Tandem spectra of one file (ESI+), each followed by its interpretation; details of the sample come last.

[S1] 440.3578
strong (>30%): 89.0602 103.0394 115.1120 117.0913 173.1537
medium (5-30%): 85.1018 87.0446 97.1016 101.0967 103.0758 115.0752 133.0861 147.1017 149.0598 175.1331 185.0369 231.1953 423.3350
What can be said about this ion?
Ion C22H50NO7+, likely [M+NH4]+ of C22H46O7; structure open. Class: Organooxygen compounds. It comes off at 10.0 min.
Assigned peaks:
  85.1018: C6H13+
  87.0446: C4H7O2+
  89.0602: C4H9O2+
  97.1016: C7H13+
  101.0967: C6H13O+
  103.0394: C4H7O3+
  103.0758: C5H11O2+
  115.0752: C6H11O2+
  115.1120: C7H15O+
  117.0913: C6H13O2+
  133.0861: C6H13O3+
  147.1017: C7H15O3+
  149.0598: C9H9O2+
  173.1537: C10H21O2+
  175.1331: C9H19O3+
  231.1953: C13H27O3+
Structure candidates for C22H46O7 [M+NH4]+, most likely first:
  0.24 CCCCOCC(C)OCC(C)OCC(C)OCC(C)OCC(C)OCC(C)O
  0.07 CCCCOC(C)COC(C)COC(C)COC(C)COC(C)COC(C)CO
  0.69 not listed

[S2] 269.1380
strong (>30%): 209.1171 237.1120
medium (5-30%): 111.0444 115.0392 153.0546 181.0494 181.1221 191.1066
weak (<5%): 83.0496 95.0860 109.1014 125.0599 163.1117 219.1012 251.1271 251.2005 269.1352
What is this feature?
The ion is C14H21O5+. It comes off at 10.1 min.
Assigned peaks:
  111.0444: C6H7O2+ (C8H14O3 lost)
  115.0392: C5H7O3+ (C9H14O2 lost)
  153.0546: C8H9O3+ (C6H12O2 lost)
  181.0494: C9H9O4+ (C5H12O lost)
  181.1221: C11H17O2+ (C3H4O3 lost)
  191.1066: C12H15O2+ (C2H6O3 lost)
  209.1171: C12H17O3+ (C2H4O2 lost)
  237.1120: C13H17O4+ (CH4O lost)

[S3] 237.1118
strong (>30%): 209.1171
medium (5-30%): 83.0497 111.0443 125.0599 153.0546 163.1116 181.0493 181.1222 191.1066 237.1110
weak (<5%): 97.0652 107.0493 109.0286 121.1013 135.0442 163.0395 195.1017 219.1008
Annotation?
The ion is C13H17O4+. It comes off at 10.1 min.
Assigned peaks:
  83.0497: C5H7O+ (C8H10O3 lost)
  111.0443: C6H7O2+ (C7H10O2 lost)
  125.0599: C7H9O2+ (C6H8O2 lost)
  153.0546: C8H9O3+ (C5H8O lost)
  163.1116: C11H15O+ (C2H2O3 lost)
  181.0493: C9H9O4+ (C4H8 lost)
  181.1222: C11H17O2+ (C2O2 lost)
  191.1066: C12H15O2+ (CH2O2 lost)
  209.1171: C12H17O3+ (CO lost)
  237.1110: C13H17O4+ precursor

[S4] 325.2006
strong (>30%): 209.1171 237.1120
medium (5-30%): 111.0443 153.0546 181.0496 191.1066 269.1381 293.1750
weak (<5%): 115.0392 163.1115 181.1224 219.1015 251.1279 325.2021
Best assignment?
Best ion formula, uncertain: C18H29O5+. It comes off at 10.1 min.
Assigned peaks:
  111.0443: C6H7O2+
  153.0546: C8H9O3+ (C10H20O2 lost)
  181.0496: C9H9O4+ (C9H20O lost)
  191.1066: C12H15O2+ (C6H14O3 lost)
  209.1171: C12H17O3+ (C6H12O2 lost)
  237.1120: C13H17O4+ (C5H12O lost)
  269.1381: C14H21O5+ (C4H8 lost)
  293.1750: C17H25O4+ (CH4O lost)
  325.2021: C18H29O5+ precursor

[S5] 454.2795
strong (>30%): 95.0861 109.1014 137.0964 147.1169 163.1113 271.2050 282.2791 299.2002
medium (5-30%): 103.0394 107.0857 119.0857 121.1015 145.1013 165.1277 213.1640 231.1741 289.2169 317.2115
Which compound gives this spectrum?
The ion is C24H40NO7+. It comes off at 10.1 min.
Assigned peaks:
  95.0861: C7H11+
  103.0394: C4H7O3+
  107.0857: C8H11+
  109.1014: C8H13+
  119.0857: C9H11+
  121.1015: C9H13+
  137.0964: C9H13O+
  145.1013: C11H13+
  147.1169: C11H15+
  163.1113: C11H15O+
  165.1277: C11H17O+
  213.1640: C16H21+
  231.1741: C16H23O+
  282.2791: C18H36NO+ (C6H4O6 lost)
  289.2169: C19H29O2+ (C5H11NO5 lost)
  317.2115: C20H29O3+ (C4H11NO4 lost)

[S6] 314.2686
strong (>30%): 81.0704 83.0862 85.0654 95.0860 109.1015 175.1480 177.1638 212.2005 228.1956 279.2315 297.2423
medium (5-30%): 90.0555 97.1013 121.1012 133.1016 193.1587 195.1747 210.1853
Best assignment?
The ion is C18H36NO3+. It comes off at 10.2 min.
Assigned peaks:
  81.0704: C6H9+
  83.0862: C6H11+
  85.0654: C5H9O+
  90.0555: C3H8NO2+
  95.0860: C7H11+
  97.1013: C7H13+
  109.1015: C8H13+
  121.1012: C9H13+ (C9H23NO3 lost)
  133.1016: C10H13+ (C8H23NO3 lost)
  195.1747: C13H23O+ (C5H13NO2 lost)
  210.1853: C13H24NO+ (C5H12O2 lost)
  212.2005: C13H26NO+ (C5H10O2 lost)
  228.1956: C13H26NO2+ (C5H10O lost)
  279.2315: C18H31O2+ (H2O + NH3 lost)
  297.2423: C18H33O3+ (NH3 lost)

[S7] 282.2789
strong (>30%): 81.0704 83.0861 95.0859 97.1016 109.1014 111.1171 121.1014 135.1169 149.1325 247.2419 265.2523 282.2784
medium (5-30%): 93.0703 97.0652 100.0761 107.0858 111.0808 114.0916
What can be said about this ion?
The ion is C18H36NO+. Class: Fatty Acyls. It comes off at 10.2 min.
Assigned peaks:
  81.0704: C6H9+
  83.0861: C6H11+ (C12H25NO lost)
  93.0703: C7H9+ (C11H27NO lost)
  95.0859: C7H11+ (C11H25NO lost)
  97.0652: C6H9O+ (C12H27N lost)
  97.1016: C7H13+ (C11H23NO lost)
  100.0761: C5H10NO+ (C13H26 lost)
  107.0858: C8H11+ (C10H25NO lost)
  109.1014: C8H13+ (C10H23NO lost)
  111.0808: C7H11O+ (C11H25N lost)
  111.1171: C8H15+ (C10H21NO lost)
  114.0916: C6H12NO+ (C12H24 lost)
  121.1014: C9H13+ (C9H23NO lost)
  135.1169: C10H15+ (C8H21NO lost)
  149.1325: C11H17+ (C7H19NO lost)
  247.2419: C18H31+ (H2O + NH3 lost)
  265.2523: C18H33O+ (NH3 lost)
  282.2784: C18H36NO+ precursor

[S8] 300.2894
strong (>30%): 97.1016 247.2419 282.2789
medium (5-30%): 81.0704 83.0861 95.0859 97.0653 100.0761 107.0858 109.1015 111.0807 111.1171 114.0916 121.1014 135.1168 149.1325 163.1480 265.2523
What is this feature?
The ion is C18H38NO2+. It comes off at 10.2 min.
Assigned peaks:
  81.0704: C6H9+
  83.0861: C6H11+
  95.0859: C7H11+
  97.0653: C6H9O+
  97.1016: C7H13+
  100.0761: C5H10NO+
  107.0858: C8H11+ (C10H27NO2 lost)
  109.1015: C8H13+ (C10H25NO2 lost)
  111.0807: C7H11O+ (C11H27NO lost)
  111.1171: C8H15+ (C10H23NO2 lost)
  114.0916: C6H12NO+ (C12H26O lost)
  121.1014: C9H13+ (C9H25NO2 lost)
  135.1168: C10H15+ (C8H23NO2 lost)
  149.1325: C11H17+ (C7H21NO2 lost)
  163.1480: C12H19+ (C6H19NO2 lost)
  247.2419: C18H31+ (2 H2O + NH3 lost)
  265.2523: C18H33O+ (H2O + NH3 lost)
  282.2789: C18H36NO+ (H2O lost)

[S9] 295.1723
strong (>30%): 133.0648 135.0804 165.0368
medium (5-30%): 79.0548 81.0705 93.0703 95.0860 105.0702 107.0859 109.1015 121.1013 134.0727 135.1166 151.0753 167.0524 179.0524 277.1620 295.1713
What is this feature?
The ion is C17H27O2S+. It comes off at 10.2 min.
Assigned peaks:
  79.0548: C6H7+
  81.0705: C6H9+
  93.0703: C7H9+
  95.0860: C7H11+
  105.0702: C8H9+ (C9H18O2S lost)
  107.0859: C8H11+ (C9H16O2S lost)
  109.1015: C8H13+ (C9H14O2S lost)
  121.1013: C9H13+ (C8H14O2S lost)
  133.0648: C9H9O+ (C8H18OS lost)
  134.0727: C9H10O+•
  135.0804: C9H11O+ (C8H16OS lost)
  135.1166: C10H15+ (C7H12O2S lost)
  151.0753: C9H11O2+ (C8H16S lost)
  165.0368: C9H9OS+ (C8H18O lost)
  167.0524: C9H11OS+ (C8H16O lost)
  179.0524: C10H11OS+ (C7H16O lost)
  277.1620: C17H25OS+ (H2O lost)
  295.1713: C17H27O2S+ precursor

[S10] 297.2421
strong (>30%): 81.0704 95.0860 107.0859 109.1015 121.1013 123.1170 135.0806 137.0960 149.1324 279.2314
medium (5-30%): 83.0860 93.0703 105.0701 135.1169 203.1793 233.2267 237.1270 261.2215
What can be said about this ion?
The ion is C18H33O3+. It comes off at 10.2 min.
Assigned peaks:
  81.0704: C6H9+
  83.0860: C6H11+
  93.0703: C7H9+
  95.0860: C7H11+
  105.0701: C8H9+ (C10H24O3 lost)
  107.0859: C8H11+ (C10H22O3 lost)
  109.1015: C8H13+ (C10H20O3 lost)
  121.1013: C9H13+ (C9H20O3 lost)
  123.1170: C9H15+ (C9H18O3 lost)
  135.0806: C9H11O+ (C9H22O2 lost)
  135.1169: C10H15+ (C8H18O3 lost)
  137.0960: C9H13O+ (C9H20O2 lost)
  149.1324: C11H17+ (C7H16O3 lost)
  203.1793: C15H23+ (C3H10O3 lost)
  233.2267: C17H29+ (CH2O2 + H2O lost)
  261.2215: C18H29O+ (2 H2O lost)
  279.2314: C18H31O2+ (H2O lost)

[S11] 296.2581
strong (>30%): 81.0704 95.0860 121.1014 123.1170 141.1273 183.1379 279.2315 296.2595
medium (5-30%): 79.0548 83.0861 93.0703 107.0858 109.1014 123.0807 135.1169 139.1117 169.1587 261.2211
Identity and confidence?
The ion is C18H34NO2+. It comes off at 10.2 min.
Assigned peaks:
  79.0548: C6H7+
  81.0704: C6H9+
  83.0861: C6H11+
  93.0703: C7H9+
  95.0860: C7H11+
  107.0858: C8H11+ (C10H23NO2 lost)
  109.1014: C8H13+ (C10H21NO2 lost)
  121.1014: C9H13+ (C9H21NO2 lost)
  123.0807: C8H11O+ (C10H23NO lost)
  123.1170: C9H15+ (C9H19NO2 lost)
  135.1169: C10H15+ (C8H19NO2 lost)
  139.1117: C9H15O+ (C9H19NO lost)
  141.1273: C9H17O+ (C9H17NO lost)
  169.1587: C11H21O+ (C7H13NO lost)
  183.1379: C11H19O2+ (C7H15N lost)
  261.2211: C18H29O+ (H2O + NH3 lost)
  279.2315: C18H31O2+ (NH3 lost)
  296.2595: C18H34NO2+ precursor

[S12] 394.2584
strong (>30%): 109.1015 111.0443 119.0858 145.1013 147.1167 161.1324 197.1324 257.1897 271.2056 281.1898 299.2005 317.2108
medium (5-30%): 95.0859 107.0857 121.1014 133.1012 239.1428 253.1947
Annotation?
Ion C22H36NO5+, likely [M+NH4]+ of C22H32O5; structure open. It comes off at 10.3 min.
Assigned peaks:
  95.0859: C7H11+
  107.0857: C8H11+
  109.1015: C8H13+
  111.0443: C6H7O2+
  119.0858: C9H11+
  121.1014: C9H13+
  133.1012: C10H13+
  145.1013: C11H13+
  147.1167: C11H15+
  161.1324: C12H17+
  197.1324: C15H17+ (C7H19NO5 lost)
  253.1947: C19H25+ (C3H11NO5 lost)
  257.1897: C18H25O+ (C4H11NO4 lost)
  271.2056: C19H27O+ (C3H9NO4 lost)
  281.1898: C20H25O+ (C2H11NO4 lost)
  299.2005: C20H27O2+ (C2H9NO3 lost)
  317.2108: C20H29O3+ (C2H7NO2 lost)

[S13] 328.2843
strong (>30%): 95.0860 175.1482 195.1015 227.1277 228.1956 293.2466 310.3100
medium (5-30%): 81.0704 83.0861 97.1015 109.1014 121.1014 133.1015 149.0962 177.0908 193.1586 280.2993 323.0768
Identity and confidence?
The ion is C19H38NO3+. It comes off at 10.3 min.
Assigned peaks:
  81.0704: C6H9+
  83.0861: C6H11+
  95.0860: C7H11+
  97.1015: C7H13+
  109.1014: C8H13+
  121.1014: C9H13+
  133.1015: C10H13+ (C9H25NO3 lost)
  149.0962: C10H13O+ (C9H25NO2 lost)
  175.1482: C13H19+ (C6H19NO3 lost)
  228.1956: C13H26NO2+ (C6H12O lost)

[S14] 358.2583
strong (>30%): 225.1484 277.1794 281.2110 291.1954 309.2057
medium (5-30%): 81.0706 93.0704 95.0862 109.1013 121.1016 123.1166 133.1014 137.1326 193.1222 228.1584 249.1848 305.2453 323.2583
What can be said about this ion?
Ion C19H36NO5+, likely [M+NH4]+ of C19H32O5; structure open. It comes off at 10.3 min.
Assigned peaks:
  81.0706: C6H9+
  93.0704: C7H9+
  95.0862: C7H11+
  109.1013: C8H13+
  121.1016: C9H13+
  123.1166: C9H15+
  133.1014: C10H13+
  137.1326: C10H17+
  193.1222: C12H17O2+ (C7H19NO3 lost)
  225.1484: C13H21O3+ (C6H15NO2 lost)
  249.1848: C16H25O2+ (C3H11NO3 lost)
  277.1794: C17H25O3+ (C2H11NO2 lost)
  281.2110: C17H29O3+ (C2H7NO2 lost)
  291.1954: C18H27O3+ (CH9NO2 lost)
  309.2057: C18H29O4+ (CH7NO lost)

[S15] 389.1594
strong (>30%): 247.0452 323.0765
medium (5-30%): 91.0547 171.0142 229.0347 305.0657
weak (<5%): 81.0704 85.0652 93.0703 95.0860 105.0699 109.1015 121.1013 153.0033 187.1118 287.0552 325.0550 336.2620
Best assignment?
No annotation. It comes off at 10.3 min.

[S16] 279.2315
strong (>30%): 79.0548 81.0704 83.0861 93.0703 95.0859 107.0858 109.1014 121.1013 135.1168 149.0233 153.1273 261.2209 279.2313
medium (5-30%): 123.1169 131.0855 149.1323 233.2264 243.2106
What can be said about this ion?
The ion is C18H31O2+. Class: Fatty Acyls. It comes off at 10.3 min.
Assigned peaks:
  79.0548: C6H7+
  81.0704: C6H9+ (C12H22O2 lost)
  83.0861: C6H11+ (C12H20O2 lost)
  93.0703: C7H9+ (C11H22O2 lost)
  95.0859: C7H11+ (C11H20O2 lost)
  107.0858: C8H11+ (C10H20O2 lost)
  109.1014: C8H13+ (C10H18O2 lost)
  121.1013: C9H13+ (C9H18O2 lost)
  123.1169: C9H15+ (C9H16O2 lost)
  131.0855: C10H11+ (C8H20O2 lost)
  135.1168: C10H15+ (C8H16O2 lost)
  149.1323: C11H17+ (C7H14O2 lost)
  153.1273: C10H17O+ (C8H14O lost)
  233.2264: C17H29+ (CH2O2 lost)
  243.2106: C18H27+ (2 H2O lost)
  261.2209: C18H29O+ (H2O lost)
  279.2313: C18H31O2+ precursor

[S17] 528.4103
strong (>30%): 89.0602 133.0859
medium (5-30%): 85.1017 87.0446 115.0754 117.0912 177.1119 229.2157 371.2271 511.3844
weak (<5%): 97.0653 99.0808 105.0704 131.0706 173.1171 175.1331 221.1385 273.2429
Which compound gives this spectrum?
Ion C26H58NO9+, likely [M+NH4]+ of C26H54O9; structure open. Class: Organooxygen compounds. It comes off at 10.3 min.
Assigned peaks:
  85.1017: C6H13+
  87.0446: C4H7O2+
  89.0602: C4H9O2+
  105.0704: C8H9+
  115.0754: C6H11O2+
  117.0912: C6H13O2+
  131.0706: C6H11O3+
  133.0859: C6H13O3+
  175.1331: C9H19O3+
  177.1119: C8H17O4+
  229.2157: C14H29O2+
  273.2429: C16H33O3+
  371.2271: C16H35O9+ (C10H23N lost)
  511.3844: C26H55O9+ (NH3 lost)
Structure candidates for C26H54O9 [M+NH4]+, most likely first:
  0.46 CCCCCCCCCCOCCOCCOCCOCCOCCOCCOCCOCCO
  0.05 CC(C)CCCCCCCOCCOCCOCCOCCOCCOCCOCCOCCO
  0.49 not listed

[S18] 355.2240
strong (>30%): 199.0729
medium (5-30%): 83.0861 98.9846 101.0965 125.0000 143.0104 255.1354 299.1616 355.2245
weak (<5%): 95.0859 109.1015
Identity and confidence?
Ion C16H36O6P+, likely [M+H]+ of C16H35O6P; structure open. Class: Organic phosphoric acids and derivatives. It comes off at 10.3 min.
Assigned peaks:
  83.0861: C6H11+
  98.9846: H4O4P+
  101.0965: C6H13O+
  125.0000: C2H6O4P+
  143.0104: C2H8O5P+
  199.0729: C6H16O5P+ (C10H20O lost)
  255.1354: C10H24O5P+ (C6H12O lost)
  299.1616: C12H28O6P+ (C4H8 lost)
  355.2245: C16H36O6P+ precursor
Structure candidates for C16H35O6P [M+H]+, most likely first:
  0.22 CCCCOCCOP(=O)(OCCCC)OCCOCCCC (in silico)
  0.78 not listed

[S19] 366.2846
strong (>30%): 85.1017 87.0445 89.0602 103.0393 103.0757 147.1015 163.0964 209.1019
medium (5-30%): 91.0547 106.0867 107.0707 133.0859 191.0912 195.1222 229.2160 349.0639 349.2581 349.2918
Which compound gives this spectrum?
The ion is C18H40NO6+. Class: Carboxylic acids and derivatives. It comes off at 10.3 min.
Assigned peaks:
  85.1017: C6H13+
  87.0445: C4H7O2+
  89.0602: C4H9O2+
  91.0547: C7H7+
  103.0393: C4H7O3+
  103.0757: C5H11O2+
  107.0707: C4H11O3+
  133.0859: C6H13O3+
  147.1015: C7H15O3+
  163.0964: C7H15O4+
  191.0912: C8H15O5+ (C10H25NO lost)
  195.1222: C8H19O5+ (C10H21NO lost)
  209.1019: C8H17O6+ (C10H23N lost)
  229.2160: C14H29O2+ (C4H11NO4 lost)
  349.2581: C18H37O6+ (NH3 lost)

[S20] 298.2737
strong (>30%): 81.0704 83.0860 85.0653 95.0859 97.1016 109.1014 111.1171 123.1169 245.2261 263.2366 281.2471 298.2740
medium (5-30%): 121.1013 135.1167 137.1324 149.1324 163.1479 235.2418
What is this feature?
The ion is C18H36NO2+. Class: Fatty Acyls. It comes off at 10.4 min.
Assigned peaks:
  81.0704: C6H9+
  83.0860: C6H11+
  85.0653: C5H9O+
  95.0859: C7H11+
  97.1016: C7H13+
  109.1014: C8H13+ (C10H23NO2 lost)
  111.1171: C8H15+ (C10H21NO2 lost)
  121.1013: C9H13+ (C9H23NO2 lost)
  123.1169: C9H15+ (C9H21NO2 lost)
  135.1167: C10H15+ (C8H21NO2 lost)
  137.1324: C10H17+ (C8H19NO2 lost)
  149.1324: C11H17+ (C7H19NO2 lost)
  163.1479: C12H19+ (C6H17NO2 lost)
  235.2418: C17H31+ (CH5NO2 lost)
  245.2261: C18H29+ (2 H2O + NH3 lost)
  263.2366: C18H31O+ (H2O + NH3 lost)
  281.2471: C18H33O2+ (NH3 lost)
  298.2740: C18H36NO2+ precursor

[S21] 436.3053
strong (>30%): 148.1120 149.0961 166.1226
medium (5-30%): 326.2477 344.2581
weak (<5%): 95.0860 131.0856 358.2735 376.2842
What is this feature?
The ion is C25H42NO5+. It comes off at 10.4 min.
Assigned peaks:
  148.1120: C10H14N+
  149.0961: C10H13O+
  166.1226: C10H16NO+
  326.2477: C22H32NO+ (C3H10O4 lost)
  344.2581: C22H34NO2+ (C3H8O3 lost)

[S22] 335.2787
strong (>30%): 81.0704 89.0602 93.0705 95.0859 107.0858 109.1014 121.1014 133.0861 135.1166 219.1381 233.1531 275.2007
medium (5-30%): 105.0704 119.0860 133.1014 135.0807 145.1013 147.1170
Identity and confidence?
Ion C18H39O5+, likely [M+H]+ of C18H38O5; structure open. Class: Organooxygen compounds. It comes off at 10.4 min.
Assigned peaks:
  81.0704: C6H9+
  93.0705: C7H9+
  95.0859: C7H11+
  105.0704: C8H9+
  107.0858: C8H11+
  109.1014: C8H13+
  119.0860: C9H11+
  121.1014: C9H13+
  133.1014: C10H13+
  135.0807: C9H11O+
  135.1166: C10H15+
  145.1013: C11H13+ (C7H26O5 lost)
  147.1170: C11H15+ (C7H24O5 lost)
Structure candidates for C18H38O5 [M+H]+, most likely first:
  0.28 2-[2-[2-(2-decoxyethoxy)ethoxy]ethoxy]ethanol, CCCCCCCCCCOCCOCCOCCOCCO
  0.72 not listed

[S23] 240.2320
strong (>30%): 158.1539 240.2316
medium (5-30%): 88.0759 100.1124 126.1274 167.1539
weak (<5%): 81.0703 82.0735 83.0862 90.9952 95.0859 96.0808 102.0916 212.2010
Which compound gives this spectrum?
The ion is C15H30NO+. It comes off at 10.4 min.
Assigned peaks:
  83.0862: C6H11+ (C9H19NO lost)
  88.0759: C4H10NO+ (C11H20 lost)
  100.1124: C6H14N+ (C9H16O lost)
  126.1274: C8H16N+ (C7H14O lost)
  158.1539: C9H20NO+ (C6H10 lost)
  240.2316: C15H30NO+ precursor

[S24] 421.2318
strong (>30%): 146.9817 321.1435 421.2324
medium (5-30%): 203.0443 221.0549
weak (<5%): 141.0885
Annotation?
Ion C18H39NaO7P+, likely [M+Na]+ of C18H39O7P; structure open. Class: Organic phosphoric acids and derivatives. It comes off at 10.4 min.
Assigned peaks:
  141.0885: C6H14NaO2+
  146.9817: C2H5NaO4P+
  203.0443: C6H13NaO4P+
  221.0549: C6H15NaO5P+
  321.1435: C12H27NaO6P+ (C6H12O lost)
  421.2324: C18H39NaO7P+ precursor
Structure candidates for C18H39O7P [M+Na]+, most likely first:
  0.17 Tri(butoxyethyl)phosphate, CCCCOCCOP(=O)(OCCOCCCC)OCCOCCCC
  0.83 not listed

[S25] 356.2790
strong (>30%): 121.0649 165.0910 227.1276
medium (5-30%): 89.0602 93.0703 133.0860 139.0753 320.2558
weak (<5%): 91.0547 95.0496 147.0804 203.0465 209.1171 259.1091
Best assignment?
The ion is C20H38NO4+. Class: Benzene and substituted derivatives. It comes off at 10.4 min.
Assigned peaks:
  93.0703: C7H9+
  121.0649: C8H9O+
  139.0753: C8H11O2+
  147.0804: C10H11O+
  165.0910: C10H13O2+ (C10H25NO2 lost)
  227.1276: C12H19O4+ (C8H19N lost)

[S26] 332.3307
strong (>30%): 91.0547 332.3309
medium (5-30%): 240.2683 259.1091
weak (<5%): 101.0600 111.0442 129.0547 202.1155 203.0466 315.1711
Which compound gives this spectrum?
Benzyl-dimethyl-tetradecylammonium, CCCCCCCCCCCCCC[N+](C)(C)Cc1ccccc1 or a close isomer (C23H42N, [M]+). Class: Benzene and substituted derivatives. It comes off at 10.4 min.
Assigned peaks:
  91.0547: C7H7+
  240.2683: C16H34N+ (C7H8 lost)
  332.3309: C23H42N+ precursor
Structure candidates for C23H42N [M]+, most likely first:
  0.95 Benzyl-dimethyl-tetradecylammonium, CCCCCCCCCCCCCC[N+](C)(C)Cc1ccccc1
  0.05 not listed

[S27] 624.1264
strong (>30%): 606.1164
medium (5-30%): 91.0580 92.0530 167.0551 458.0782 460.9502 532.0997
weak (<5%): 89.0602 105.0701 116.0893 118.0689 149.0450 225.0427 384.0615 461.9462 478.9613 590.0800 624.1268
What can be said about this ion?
Unknown. It comes off at 10.4 min.

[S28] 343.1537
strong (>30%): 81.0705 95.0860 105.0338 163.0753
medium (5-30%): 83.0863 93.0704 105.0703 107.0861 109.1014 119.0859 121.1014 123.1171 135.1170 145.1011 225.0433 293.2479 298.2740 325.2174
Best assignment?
The ion is C20H23O5+. It comes off at 10.5 min.
Assigned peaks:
  81.0705: C6H9+
  83.0863: C6H11+
  93.0704: C7H9+
  95.0860: C7H11+
  105.0338: C7H5O+
  105.0703: C8H9+
  107.0861: C8H11+
  109.1014: C8H13+
  119.0859: C9H11+
  121.1014: C9H13+
  123.1171: C9H15+
  135.1170: C10H15+
  145.1011: C11H13+ (C9H10O5 lost)
  163.0753: C10H11O2+ (C10H12O3 lost)
Structure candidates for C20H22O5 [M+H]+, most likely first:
  0.04 Di(propylene glycol) dibenzoate, CC(COCC(C)OC(=O)c1ccccc1)OC(=O)c1ccccc1
  0.04 3-(3-benzoyloxypropoxy)propyl benzoate, O=C(OCCCOCCCOC(=O)c1ccccc1)c1ccccc1
  0.03 1-(1-benzoyloxypropoxy)propyl benzoate, CCC(OC(=O)c1ccccc1)OC(CC)OC(=O)c1ccccc1
  0.89 not listed

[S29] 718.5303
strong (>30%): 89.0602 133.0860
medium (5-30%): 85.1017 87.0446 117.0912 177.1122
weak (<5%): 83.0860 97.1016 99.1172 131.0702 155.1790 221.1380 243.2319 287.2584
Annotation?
Ion C35H76NO13+, likely [M+NH4]+ of C35H72O13; structure open. Class: Organooxygen compounds. It comes off at 10.5 min.
Assigned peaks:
  85.1017: C6H13+
  87.0446: C4H7O2+
  89.0602: C4H9O2+
  97.1016: C7H13+
  117.0912: C6H13O2+
  133.0860: C6H13O3+
  177.1122: C8H17O4+
  243.2319: C15H31O2+
Structure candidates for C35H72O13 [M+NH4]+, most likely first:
  0.48 CCCCCCCCCCCOCCOCCOCCOCCOCCOCCOCCOCCOCCOCCOCCOCCO
  0.52 not listed

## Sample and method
Source given for the study: environmental samples
Instrument: Q Exactive
Sample: material: seawater dissolved organic matter; extract: solid phase extraction (PPL), methanol elution; method: C18 reverse phase, Q Exactive; depth (m): 10; setting: reef
Project: DOM samples from Aruba 2019
MassIVE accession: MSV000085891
